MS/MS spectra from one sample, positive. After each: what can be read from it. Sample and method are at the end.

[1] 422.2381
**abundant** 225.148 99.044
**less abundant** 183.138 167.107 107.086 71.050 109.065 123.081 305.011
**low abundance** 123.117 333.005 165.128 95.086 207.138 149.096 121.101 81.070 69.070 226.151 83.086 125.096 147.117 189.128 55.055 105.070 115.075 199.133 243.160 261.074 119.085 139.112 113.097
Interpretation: Likely formula C19H32O9 ([M+NH4]+, ion C19H36NO9+). Confidence 0.98. CE 27.5.
Assigned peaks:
  225.148 C13H21O3+
  207.138 C13H19O2+
  183.138 C11H19O2+
  167.107 C10H15O2+
  165.128 C11H17O+
  149.096 C10H13O+
  123.117 C9H15+
  123.081 C8H11O+
  109.065 C7H9O+
  107.086 C8H11+
  99.044 C5H7O2+
  95.086 C7H11+
  71.050 C4H7O+

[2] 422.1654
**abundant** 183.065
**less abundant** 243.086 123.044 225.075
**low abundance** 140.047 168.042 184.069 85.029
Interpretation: Likely formula C17H24O11 ([M+NH4]+, ion C17H28NO11+). Confidence 0.94. CE 27.5.
Assigned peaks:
  243.086 C11H15O6+
  225.075 C11H13O5+
  183.065 C9H11O4+
  123.044 C7H7O2+

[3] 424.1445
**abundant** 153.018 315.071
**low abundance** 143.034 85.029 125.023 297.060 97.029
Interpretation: Ion formula C16H26NO12+; adduct and structure open. Confidence 0.98. CE 27.5.
Assigned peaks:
  315.071 C13H15O9+
  153.018 C7H5O4+

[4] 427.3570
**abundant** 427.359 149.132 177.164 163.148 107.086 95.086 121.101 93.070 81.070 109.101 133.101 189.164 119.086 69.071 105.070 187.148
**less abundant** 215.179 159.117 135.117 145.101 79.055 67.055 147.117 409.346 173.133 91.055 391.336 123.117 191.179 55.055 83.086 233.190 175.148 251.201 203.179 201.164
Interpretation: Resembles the [M+H]+ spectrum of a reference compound (C=C(C)C1CCC2(COC(C)=O)CCC3(C)C(CCC4C5(C)CCC(=O)C(C)(C)C5CCC43C)C12, m/z 483.3833); the precursor differs by -C3H4O. That gives C29H46O2 ([M+H]+). Treat the relationship as a lead only. CE 27.5.
Assigned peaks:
  427.359 C29H47O2+ precursor
  409.346 C29H45O+
  215.179 C16H23+
  203.179 C15H23+
  201.164 C15H21+
  189.164 C14H21+
  187.148 C14H19+
  177.164 C13H21+
  175.148 C13H19+
  173.133 C13H17+
  163.148 C12H19+
  159.117 C12H15+
  149.132 C11H17+
  147.117 C11H15+
  145.101 C11H13+
  135.117 C10H15+
  133.101 C10H13+
  123.117 C9H15+
  121.101 C9H13+
  119.086 C9H11+
  109.101 C8H13+
  107.086 C8H11+
  105.070 C8H9+
  95.086 C7H11+
  93.070 C7H9+
  91.055 C7H7+
  83.086 C6H11+
  81.070 C6H9+
  79.055 C6H7+
  69.071 C5H9+
  67.055 C5H7+
  55.055 C4H7+

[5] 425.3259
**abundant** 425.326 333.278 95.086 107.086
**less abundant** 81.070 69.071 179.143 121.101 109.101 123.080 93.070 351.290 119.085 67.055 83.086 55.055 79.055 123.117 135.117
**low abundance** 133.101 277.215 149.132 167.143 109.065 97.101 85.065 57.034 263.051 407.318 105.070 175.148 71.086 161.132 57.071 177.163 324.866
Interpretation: Likely formula C25H44O5 ([M+H]+, ion C25H45O5+). Class: Fatty Acyls. Confidence 0.81. CE 27.5.
Assigned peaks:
  425.326 C25H45O5+ precursor
  351.290 C22H39O3+
  333.278 C22H37O2+
  179.143 C12H19O+
  175.148 C13H19+
  167.143 C11H19O+
  161.132 C12H17+
  149.132 C11H17+
  135.117 C10H15+
  133.101 C10H13+
  123.117 C9H15+
  123.080 C8H11O+
  121.101 C9H13+
  119.085 C9H11+
  109.101 C8H13+
  109.065 C7H9O+
  107.086 C8H11+
  105.070 C8H9+
  97.101 C7H13+
  95.086 C7H11+
  93.070 C7H9+
  85.065 C5H9O+
  83.086 C6H11+
  81.070 C6H9+
  79.055 C6H7+
  71.086 C5H11+
  69.071 C5H9+
  67.055 C5H7+
  57.071 C4H9+
  57.034 C3H5O+
  55.055 C4H7+
Possible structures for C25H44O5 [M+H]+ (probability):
  CCCCCc1oc(CCCCCCCCCCC(=O)OCC(O)CO)c(C)c1C (in silico), p=0.08
  CCCCCc1oc(CCCCCCCCCCC(=O)OC(CO)CO)c(C)c1C (in silico), p=0.03
  none of these, p=0.89

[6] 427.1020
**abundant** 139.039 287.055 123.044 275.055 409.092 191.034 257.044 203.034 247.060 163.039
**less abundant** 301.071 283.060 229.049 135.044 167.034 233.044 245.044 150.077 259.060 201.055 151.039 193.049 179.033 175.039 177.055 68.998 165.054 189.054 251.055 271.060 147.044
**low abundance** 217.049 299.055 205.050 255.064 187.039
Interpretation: Ion formula C22H19O9+; adduct and structure open. Confidence 1.00. CE 27.5.
Assigned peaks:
  409.092 C22H17O8+
  301.071 C16H13O6+
  299.055 C16H11O6+
  287.055 C15H11O6+
  283.060 C16H11O5+
  275.055 C14H11O6+
  271.060 C15H11O5+
  259.060 C14H11O5+
  257.044 C14H9O5+
  255.064 C15H11O4+
  251.055 C12H11O6+
  247.060 C13H11O5+
  245.044 C13H9O5+
  233.044 C12H9O5+
  229.049 C13H9O4+
  217.049 C12H9O4+
  205.050 C11H9O4+
  203.034 C11H7O4+
  201.055 C12H9O3+
  193.049 C10H9O4+
  191.034 C10H7O4+
  189.054 C11H9O3+
  187.039 C11H7O3+
  179.033 C9H7O4+
  177.055 C10H9O3+
  175.039 C10H7O3+
  167.034 C8H7O4+
  165.054 C9H9O3+
  163.039 C9H7O3+
  151.039 C8H7O3+
  147.044 C9H7O2+
  139.039 C7H7O3+
  135.044 C8H7O2+
  123.044 C7H7O2+
  68.998 C3HO2+

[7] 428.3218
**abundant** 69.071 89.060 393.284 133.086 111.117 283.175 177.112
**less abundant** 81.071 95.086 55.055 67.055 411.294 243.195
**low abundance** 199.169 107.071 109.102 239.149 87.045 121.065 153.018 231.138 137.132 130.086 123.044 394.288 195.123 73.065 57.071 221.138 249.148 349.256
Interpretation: Likely formula C20H42O8 ([M+NH4]+, ion C20H46NO8+). Class: Organooxygen compounds. Confidence 0.97. CE 27.5.
Assigned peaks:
  393.284 C20H41O7+
  283.175 C12H27O7+
  199.169 C12H23O2+
  177.112 C8H17O4+
  133.086 C6H13O3+
  111.117 C8H15+
  107.071 C4H11O3+
  95.086 C7H11+
  89.060 C4H9O2+
  81.071 C6H9+
  69.071 C5H9+
  67.055 C5H7+
  55.055 C4H7+
Possible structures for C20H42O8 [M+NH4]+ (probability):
  CCCCCCC(O)COCCOCCOCCOCCOCCOCCO, p=0.35
  OCCCCCCCCOCCOCCOCCOCCOCCOCCO, p=0.10
  none of these, p=0.55

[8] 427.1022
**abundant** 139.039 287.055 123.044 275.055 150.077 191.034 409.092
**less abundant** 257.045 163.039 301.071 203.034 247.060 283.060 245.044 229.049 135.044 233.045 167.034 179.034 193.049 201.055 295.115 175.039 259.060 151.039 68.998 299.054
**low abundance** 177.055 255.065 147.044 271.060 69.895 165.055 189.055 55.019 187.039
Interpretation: Ion formula C22H19O9+; adduct and structure open. Confidence 1.00. CE 27.5.
Assigned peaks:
  409.092 C22H17O8+
  301.071 C16H13O6+
  287.055 C15H11O6+
  283.060 C16H11O5+
  275.055 C14H11O6+
  259.060 C14H11O5+
  257.045 C14H9O5+
  255.065 C15H11O4+
  247.060 C13H11O5+
  245.044 C13H9O5+
  233.045 C12H9O5+
  229.049 C13H9O4+
  203.034 C11H7O4+
  201.055 C12H9O3+
  193.049 C10H9O4+
  191.034 C10H7O4+
  179.034 C9H7O4+
  177.055 C10H9O3+
  175.039 C10H7O3+
  167.034 C8H7O4+
  163.039 C9H7O3+
  151.039 C8H7O3+
  147.044 C9H7O2+
  139.039 C7H7O3+
  135.044 C8H7O2+
  123.044 C7H7O2+
  68.998 C3HO2+

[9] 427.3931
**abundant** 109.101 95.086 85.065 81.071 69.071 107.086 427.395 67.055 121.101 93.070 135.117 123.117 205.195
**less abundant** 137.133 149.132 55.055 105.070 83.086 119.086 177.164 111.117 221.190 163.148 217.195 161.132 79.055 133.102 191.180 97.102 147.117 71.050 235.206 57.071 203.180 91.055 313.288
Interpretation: Likely formula C30H50O ([M+H]+, ion C30H51O+). Class: Prenol lipids. Confidence 0.94. CE 27.5.
Assigned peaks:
  427.395 C30H51O+ precursor
  235.206 C16H27O+
  221.190 C15H25O+
  217.195 C16H25+
  205.195 C15H25+
  203.180 C15H23+
  191.180 C14H23+
  177.164 C13H21+
  163.148 C12H19+
  161.132 C12H17+
  149.132 C11H17+
  147.117 C11H15+
  137.133 C10H17+
  135.117 C10H15+
  133.102 C10H13+
  123.117 C9H15+
  121.101 C9H13+
  119.086 C9H11+
  111.117 C8H15+
  109.101 C8H13+
  107.086 C8H11+
  105.070 C8H9+
  97.102 C7H13+
  95.086 C7H11+
  93.070 C7H9+
  91.055 C7H7+
  85.065 C5H9O+
  83.086 C6H11+
  81.071 C6H9+
  79.055 C6H7+
  71.050 C4H7O+
  69.071 C5H9+
  67.055 C5H7+
  57.071 C4H9+
  55.055 C4H7+
Possible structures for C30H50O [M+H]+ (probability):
  Friedelin, CC1C(=O)CCC2C1(C)CCC1C2(C)CCC2(C)C3CC(C)(C)CCC3(C)CCC12C, p=0.48
  Germanicol, CC1(C)C=C2C3CCC4C5(C)CCC(O)C(C)(C)C5CCC4(C)C3(C)CCC2(C)CC1, p=0.08
  CC1C(=O)CCC2C1(C)CCC1(C)C3(C)CCC4(C)CCC(C)(C)CC4C3CCC21C, p=0.05
  CC1CC(C)(C)CC2C1CCC1(C)C3CCC4(C)C(C)C(=O)CCC4C3(C)CCC21C, p=0.03
  none of these, p=0.36

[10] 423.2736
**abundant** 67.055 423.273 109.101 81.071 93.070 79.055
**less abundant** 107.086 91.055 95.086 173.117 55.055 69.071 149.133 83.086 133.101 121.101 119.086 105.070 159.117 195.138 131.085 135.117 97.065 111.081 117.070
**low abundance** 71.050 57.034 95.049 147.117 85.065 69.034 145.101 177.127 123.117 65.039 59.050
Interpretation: Ion formula C24H39O6+; adduct and structure open. Confidence 0.99. CE 27.5.
Assigned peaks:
  423.273 C24H39O6+ precursor
  195.138 C12H19O2+
  173.117 C9H17O3+
  159.117 C12H15+
  149.133 C11H17+
  135.117 C10H15+
  133.101 C10H13+
  131.085 C10H11+
  121.101 C9H13+
  119.086 C9H11+
  117.070 C9H9+
  111.081 C7H11O+
  109.101 C8H13+
  107.086 C8H11+
  105.070 C8H9+
  97.065 C6H9O+
  95.086 C7H11+
  93.070 C7H9+
  91.055 C7H7+
  83.086 C6H11+
  81.071 C6H9+
  79.055 C6H7+
  71.050 C4H7O+
  69.071 C5H9+
  67.055 C5H7+
  55.055 C4H7+

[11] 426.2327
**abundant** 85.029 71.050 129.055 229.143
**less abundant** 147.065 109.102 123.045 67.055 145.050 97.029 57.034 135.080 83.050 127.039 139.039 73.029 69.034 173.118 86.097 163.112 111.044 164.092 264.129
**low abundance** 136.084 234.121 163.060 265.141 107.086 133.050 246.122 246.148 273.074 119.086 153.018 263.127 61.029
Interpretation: Likely formula C18H32O10 ([M+NH4]+, ion C18H36NO10+). Class: Fatty Acyls. Confidence 0.92. CE 27.5.
Assigned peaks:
  229.143 C12H21O4+
  173.118 C9H17O3+
  164.092 C6H14NO4+
  163.112 C11H15O+
  163.060 C6H11O5+
  147.065 C6H11O4+
  145.050 C6H9O4+
  139.039 C7H7O3+
  135.080 C9H11O+
  133.050 C5H9O4+
  129.055 C6H9O3+
  127.039 C6H7O3+
  123.045 C7H7O2+
  111.044 C6H7O2+
  109.102 C8H13+
  107.086 C8H11+
  97.029 C5H5O2+
  85.029 C4H5O2+
  83.050 C5H7O+
  73.029 C3H5O2+
  71.050 C4H7O+
  69.034 C4H5O+
  67.055 C5H7+
  57.034 C3H5O+
Possible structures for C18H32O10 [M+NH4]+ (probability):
  CCC=CCCOC1OC(COC2OC(C)C(O)C(O)C2O)C(O)C(O)C1O, p=0.16
  none of these, p=0.84

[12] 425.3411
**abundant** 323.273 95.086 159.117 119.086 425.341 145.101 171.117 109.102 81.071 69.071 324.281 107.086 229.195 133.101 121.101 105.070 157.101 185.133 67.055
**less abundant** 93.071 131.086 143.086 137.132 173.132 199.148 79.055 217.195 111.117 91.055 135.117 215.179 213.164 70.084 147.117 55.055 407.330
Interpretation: Ion formula C29H45O2+; adduct and structure open. Confidence 0.99. CE 27.5.
Assigned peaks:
  425.341 C29H45O2+ precursor
  407.330 C29H43O+
  324.281 C24H36+•
  323.273 C24H35+
  229.195 C17H25+
  217.195 C16H25+
  215.179 C16H23+
  213.164 C16H21+
  199.148 C15H19+
  185.133 C14H17+
  173.132 C13H17+
  171.117 C13H15+
  159.117 C12H15+
  157.101 C12H13+
  147.117 C11H15+
  145.101 C11H13+
  143.086 C11H11+
  137.132 C10H17+
  135.117 C10H15+
  133.101 C10H13+
  131.086 C10H11+
  121.101 C9H13+
  119.086 C9H11+
  111.117 C8H15+
  109.102 C8H13+
  107.086 C8H11+
  105.070 C8H9+
  95.086 C7H11+
  93.071 C7H9+
  91.055 C7H7+
  81.071 C6H9+
  79.055 C6H7+
  69.071 C5H9+
  67.055 C5H7+
  55.055 C4H7+

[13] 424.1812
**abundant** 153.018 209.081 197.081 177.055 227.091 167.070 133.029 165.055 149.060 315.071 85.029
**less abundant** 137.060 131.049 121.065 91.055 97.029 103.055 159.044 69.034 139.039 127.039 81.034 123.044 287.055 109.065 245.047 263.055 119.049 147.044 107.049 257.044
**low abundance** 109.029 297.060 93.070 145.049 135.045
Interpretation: Likely formula C17H26O11 ([M+NH4]+, ion C17H30NO11+). Confidence 0.97. CE 27.5.
Assigned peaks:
  227.091 C11H15O5+
  209.081 C11H13O4+
  197.081 C10H13O4+
  177.055 C10H9O3+
  167.070 C9H11O3+
  165.055 C9H9O3+
  159.044 C10H7O2+
  153.018 C7H5O4+
  149.060 C9H9O2+
  147.044 C9H7O2+
  145.049 C6H9O4+
  139.039 C7H7O3+
  137.060 C8H9O2+
  135.045 C8H7O2+
  133.029 C8H5O2+
  131.049 C9H7O+
  127.039 C6H7O3+
  123.044 C7H7O2+
  121.065 C8H9O+
  119.049 C8H7O+
  109.065 C7H9O+
  109.029 C6H5O2+
  107.049 C7H7O+
  103.055 C8H7+
  97.029 C5H5O2+
  93.070 C7H9+
  91.055 C7H7+
  85.029 C4H5O2+
  81.034 C5H5O+
  69.034 C4H5O+

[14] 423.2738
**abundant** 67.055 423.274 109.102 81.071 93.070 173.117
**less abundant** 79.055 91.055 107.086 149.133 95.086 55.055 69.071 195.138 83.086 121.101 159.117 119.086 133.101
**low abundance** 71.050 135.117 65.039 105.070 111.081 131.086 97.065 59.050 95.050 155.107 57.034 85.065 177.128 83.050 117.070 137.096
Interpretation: Ion formula C24H39O6+; adduct and structure open. Class: Fatty Acyls. Confidence 0.98. CE 27.5.
Assigned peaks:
  423.274 C24H39O6+ precursor
  195.138 C12H19O2+
  173.117 C9H17O3+
  159.117 C12H15+
  149.133 C11H17+
  135.117 C10H15+
  133.101 C10H13+
  131.086 C10H11+
  121.101 C9H13+
  119.086 C9H11+
  111.081 C7H11O+
  109.102 C8H13+
  107.086 C8H11+
  105.070 C8H9+
  97.065 C6H9O+
  95.086 C7H11+
  93.070 C7H9+
  91.055 C7H7+
  83.086 C6H11+
  81.071 C6H9+
  79.055 C6H7+
  71.050 C4H7O+
  69.071 C5H9+
  67.055 C5H7+
  65.039 C5H5+
  55.055 C4H7+

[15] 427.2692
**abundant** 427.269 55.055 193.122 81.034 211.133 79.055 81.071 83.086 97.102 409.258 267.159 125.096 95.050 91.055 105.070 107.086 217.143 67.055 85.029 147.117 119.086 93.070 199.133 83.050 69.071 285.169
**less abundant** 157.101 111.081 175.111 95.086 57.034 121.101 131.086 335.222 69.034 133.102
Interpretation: Ion formula C23H39O7+; adduct and structure open. Confidence 0.95. CE 27.5.
Assigned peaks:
  427.269 C23H39O7+ precursor
  409.258 C23H37O6+
  335.222 C20H31O4+
  285.169 C15H25O5+
  267.159 C15H23O4+
  217.143 C11H21O4+
  211.133 C12H19O3+
  199.133 C11H19O3+
  193.122 C12H17O2+
  175.111 C12H15O+
  157.101 C12H13+
  147.117 C11H15+
  133.102 C10H13+
  131.086 C10H11+
  125.096 C8H13O+
  121.101 C9H13+
  119.086 C9H11+
  111.081 C7H11O+
  107.086 C8H11+
  105.070 C8H9+
  97.102 C7H13+
  95.086 C7H11+
  95.050 C6H7O+
  93.070 C7H9+
  91.055 C7H7+
  85.029 C4H5O2+
  83.086 C6H11+
  83.050 C5H7O+
  81.071 C6H9+
  81.034 C5H5O+
  79.055 C6H7+
  69.071 C5H9+
  69.034 C4H5O+
  67.055 C5H7+
  57.034 C3H5O+
  55.055 C4H7+

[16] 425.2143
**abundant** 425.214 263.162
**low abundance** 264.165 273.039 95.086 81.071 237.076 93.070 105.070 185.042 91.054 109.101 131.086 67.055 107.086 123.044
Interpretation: Likely formula C20H34O8 ([M+Na]+, ion C20H34NaO8+). Confidence 0.96. CE 27.5.
Assigned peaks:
  425.214 C20H34NaO8+ precursor
  263.162 C14H24NaO3+

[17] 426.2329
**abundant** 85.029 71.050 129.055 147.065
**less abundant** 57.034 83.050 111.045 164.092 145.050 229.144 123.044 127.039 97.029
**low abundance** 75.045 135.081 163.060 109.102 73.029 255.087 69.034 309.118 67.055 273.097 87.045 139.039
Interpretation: Likely formula C18H32O10 ([M+NH4]+, ion C18H36NO10+). Class: Fatty Acyls. Confidence 0.98. CE 27.5.
Assigned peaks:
  229.144 C12H21O4+
  164.092 C6H14NO4+
  147.065 C6H11O4+
  145.050 C6H9O4+
  129.055 C6H9O3+
  127.039 C6H7O3+
  123.044 C7H7O2+
  111.045 C6H7O2+
  97.029 C5H5O2+
  85.029 C4H5O2+
  83.050 C5H7O+
  75.045 C3H7O2+
  71.050 C4H7O+
  57.034 C3H5O+
Possible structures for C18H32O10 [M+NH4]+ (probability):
  CCC=CCCOC1OC(COC2OC(C)C(O)C(O)C2O)C(O)C(O)C1O, p=0.17
  none of these, p=0.83

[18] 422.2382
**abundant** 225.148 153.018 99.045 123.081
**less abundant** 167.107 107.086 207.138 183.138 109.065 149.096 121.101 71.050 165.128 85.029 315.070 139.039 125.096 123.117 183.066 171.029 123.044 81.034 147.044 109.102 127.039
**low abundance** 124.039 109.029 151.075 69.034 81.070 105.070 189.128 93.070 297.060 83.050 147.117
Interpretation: Likely formula C19H32O9 ([M+NH4]+, ion C19H36NO9+). Confidence 0.95. CE 27.5.
Assigned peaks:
  225.148 C13H21O3+
  207.138 C13H19O2+
  189.128 C13H17O+
  183.138 C11H19O2+
  183.066 C9H11O4+
  171.029 C7H7O5+
  167.107 C10H15O2+
  165.128 C11H17O+
  153.018 C7H5O4+
  151.075 C9H11O2+
  149.096 C10H13O+
  147.117 C11H15+
  147.044 C9H7O2+
  139.039 C7H7O3+
  127.039 C6H7O3+
  125.096 C8H13O+
  123.117 C9H15+
  123.081 C8H11O+
  123.044 C7H7O2+
  121.101 C9H13+
  109.102 C8H13+
  109.065 C7H9O+
  109.029 C6H5O2+
  107.086 C8H11+
  105.070 C8H9+
  99.045 C5H7O2+
  93.070 C7H9+
  85.029 C4H5O2+
  83.050 C5H7O+
  81.070 C6H9+
  81.034 C5H5O+
  71.050 C4H7O+
  69.034 C4H5O+

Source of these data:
Study organism: Vernicia fordii
Instrument: Q Exactive
Study: Reference metabolome of Vernicia fordii, several tissues, redundant spectra removed
